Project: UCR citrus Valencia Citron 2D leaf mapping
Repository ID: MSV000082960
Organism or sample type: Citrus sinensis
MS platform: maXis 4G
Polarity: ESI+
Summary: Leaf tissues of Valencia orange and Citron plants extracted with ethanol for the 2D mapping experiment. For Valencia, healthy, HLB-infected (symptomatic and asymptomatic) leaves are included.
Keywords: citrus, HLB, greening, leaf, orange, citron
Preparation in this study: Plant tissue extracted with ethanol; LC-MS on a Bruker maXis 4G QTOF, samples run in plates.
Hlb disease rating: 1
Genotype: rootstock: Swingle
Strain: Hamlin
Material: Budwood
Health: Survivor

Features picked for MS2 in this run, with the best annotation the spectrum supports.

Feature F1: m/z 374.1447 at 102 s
85.0284/0.163 C4H5O2+
96.8584/0.167
145.0264/0.220
163.0619/0.160
173.0112/0.117
177.0544/1.000 C10H9O3+
195.0667/0.862 C10H11O4+
285.1117/0.160
327.1593/0.358
328.1654/0.163
Assignment: Composition C16H24NO9+; not identified further. (p = 0.90)

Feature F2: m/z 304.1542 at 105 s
114.1023/0.075
117.0354/0.049
127.0384/0.034
131.1290/0.028
145.0281/0.294 C9H5O2+
149.0616/0.037
177.0550/1.000 C10H9O3+
248.1294/0.030
259.0950/0.048 C15H15O4+ loss of C2H7N
290.1481/0.027
Assignment: Composition C17H22NO4+; not identified further. (p = 0.99)

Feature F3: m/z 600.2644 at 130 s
170.0660/0.036
187.0736/0.033 C12H11O2+
199.0724/0.034
204.0830/0.037
223.0571/0.071
249.1130/1.000 C14H17O4+
250.1170/0.178
251.1154/0.077
267.1221/0.552 C14H19O5+
290.0932/0.036
Assignment: [M+NH4]+ of C28H38O13. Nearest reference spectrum Lyoniresinol 9'-glucoside, c1(OC)cc(C2c3c(cc(OC)c(O)c3OC)CC(CO)C2COC2OC(CO)C(O)C(O)C2O)cc(OC)c1O; the fit is partial, so an isomer is as likely. Ambiguous: COc1cc(C2c3cc(OC)c(OC4OC(CO)C(O)C(O)C4O)c(OC)c3CC(CO)C2CO)cc(OC)c1O fits too.

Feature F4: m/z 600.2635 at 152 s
167.0700/0.041 C9H11O3+
187.0769/0.030 C12H11O2+
189.0904/0.036 C12H13O2+
219.1019/0.040 C13H15O3+
235.0980/0.031
249.1120/1.000 C14H17O4+
250.1173/0.173
251.1267/0.036 C14H19O4+
267.1229/0.301 C14H19O5+
268.1253/0.060
Assignment: Tentative: Lyoniresinol 9'-glucoside (C28H38O13, [M+NH4]+), COc1cc(C2c3c(cc(OC)c(O)c3OC)CC(CO)C2COC2OC(CO)C(O)C(O)C2O)cc(OC)c1O, or a close isomer. The spectrum does not separate it from COc1cc(C2c3cc(OC)c(OC4OC(CO)C(O)C(O)C4O)c(OC)c3CC(CO)C2CO)cc(OC)c1O.

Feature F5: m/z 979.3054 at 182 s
147.0428/0.053 C9H7O2+
175.0384/0.174 C10H7O3+
176.0457/0.070
207.0652/1.000 C11H11O4+
208.0703/0.152
303.0881/0.133 C16H15O6+
351.1057/0.041 C17H19O8+
353.1208/0.056 C17H21O8+
369.1198/0.284 C17H21O9+
515.1724/0.045
Assignment: Likely formula C45H54O24 ([M+H]+, ion C45H55O24+). (p = 0.95)

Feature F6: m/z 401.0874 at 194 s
105.0340/1.000 C7H5O+
106.0106/0.126
150.0796/0.106
155.0836/0.086
205.0549/0.086
215.0177/0.100 C8H7O7+
305.1000/0.100
308.9816/0.096
371.1169/0.100
396.1218/0.090
Assignment: Composition C20H17O9+; not identified further. Another ion of the same compound would help confirm this. (p = 0.93)

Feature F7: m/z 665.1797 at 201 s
207.0659/0.090 C11H11O4+
265.0894/0.090
337.1021/0.325
338.1090/0.166
359.1200/0.096 C12H23O12+
540.1359/0.075
655.4188/0.071
662.1688/0.101
662.6674/0.086
665.1842/1.000 C32H34NaO14+ precursor
Assignment: Composition C32H34NaO14+; not identified further. Another ion of the same compound would help confirm this. (p = 0.94)

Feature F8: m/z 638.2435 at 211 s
137.0571/0.213
201.0549/0.326 C12H9O3+
305.0797/0.305 C19H13O4+
325.1071/0.358 C19H17O5+
337.1076/0.802 C20H17O5+
355.1179/1.000 C20H19O6+
356.1198/0.198
517.1709/0.481 C26H29O11+
518.1693/0.216 C25H28NO11+
557.1597/0.208
Assignment: Composition C30H40NO14+; not identified further. (p = 1.00)

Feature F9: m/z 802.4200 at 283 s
167.0720/0.033
211.1674/0.030
285.1410/0.031
668.3629/0.033
727.8110/0.036
774.4247/0.092 C38H57N9NaO7+ loss of CO
775.4340/0.058
781.4377/0.084
782.4532/0.038
802.4215/1.000 C39H57N9NaO8+ precursor
Assignment: Likely formula C39H57N9O8 ([M+Na]+, ion C39H57N9NaO8+). Another ion of the same compound would help confirm this. (p = 0.90)

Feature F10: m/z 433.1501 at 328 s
317.0696/0.037
345.0573/0.058 C17H13O8+ loss of C5H12O
360.0829/0.052
373.0586/0.047
387.0714/0.051
388.0837/0.035
403.1031/0.498 C20H19O9+ loss of C2H6
404.1087/0.135
418.1283/0.094
433.1479/1.000 C22H25O9+ precursor
Assignment: Likely formula C22H24O9 ([M+H]+, ion C22H25O9+). Likely class: Flavonoids. (p = 0.90)

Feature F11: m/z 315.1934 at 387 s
102.0765/0.102
105.0374/0.065
149.0589/0.529 C9H9O2+
150.0640/0.260
158.9268/0.084
214.9207/0.071
279.2282/0.071
286.0730/0.068
303.0864/0.093
315.1952/1.000 C18H28NaO3+ precursor
Assignment: Composition C18H28NaO3+; not identified further. Another ion of the same compound would help confirm this. (p = 0.91)

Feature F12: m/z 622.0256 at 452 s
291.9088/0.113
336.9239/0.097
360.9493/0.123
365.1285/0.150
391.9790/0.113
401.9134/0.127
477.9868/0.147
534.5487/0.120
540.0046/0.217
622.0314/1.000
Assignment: Unassigned.

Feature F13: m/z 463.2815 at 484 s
98.9863/0.043
127.0173/0.040
183.0429/0.129
184.0434/0.030
201.0459/0.050
263.2384/0.043 C18H31O+
337.1905/0.030
337.2745/1.000 C21H37O3+
338.2749/0.282
445.2744/0.051 C23H42O6P+ loss of H2O
Assignment: Likely formula C23H43O7P ([M+H]+, ion C23H44O7P+). (p = 0.93).
Structure candidates for C23H43O7P [M+H]+, most likely first: CCCCCC=CCC=CCCCCCCCC(=O)OCC(O)COP(=O)(O)OCC, p=0.50; CCCCCC=CCC=CCCCCCCCC(=O)OCC(O)COP(=O)(OC)OC (in silico), p=0.04; CCCCCC=CCC=CCCCCCCCC(=O)OC(CO)COP(=O)(O)OCC (in silico), p=0.03; other, p=0.43

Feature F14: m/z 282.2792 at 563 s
83.0860/0.038 C6H11+
97.1011/0.047 C7H13+
100.0759/0.026 C5H10NO+
111.1171/0.029 C8H15+
114.0912/0.032 C6H12NO+
121.1010/0.028 C9H13+
128.1075/0.028 C7H14NO+
247.2420/0.066 C18H31+ loss of H2O + NH3
265.2514/0.117 C18H33O+ loss of NH3
282.2792/1.000 C18H36NO+ precursor
Assignment: Likely formula C18H35NO ([M+H]+, ion C18H36NO+). (p = 0.84)
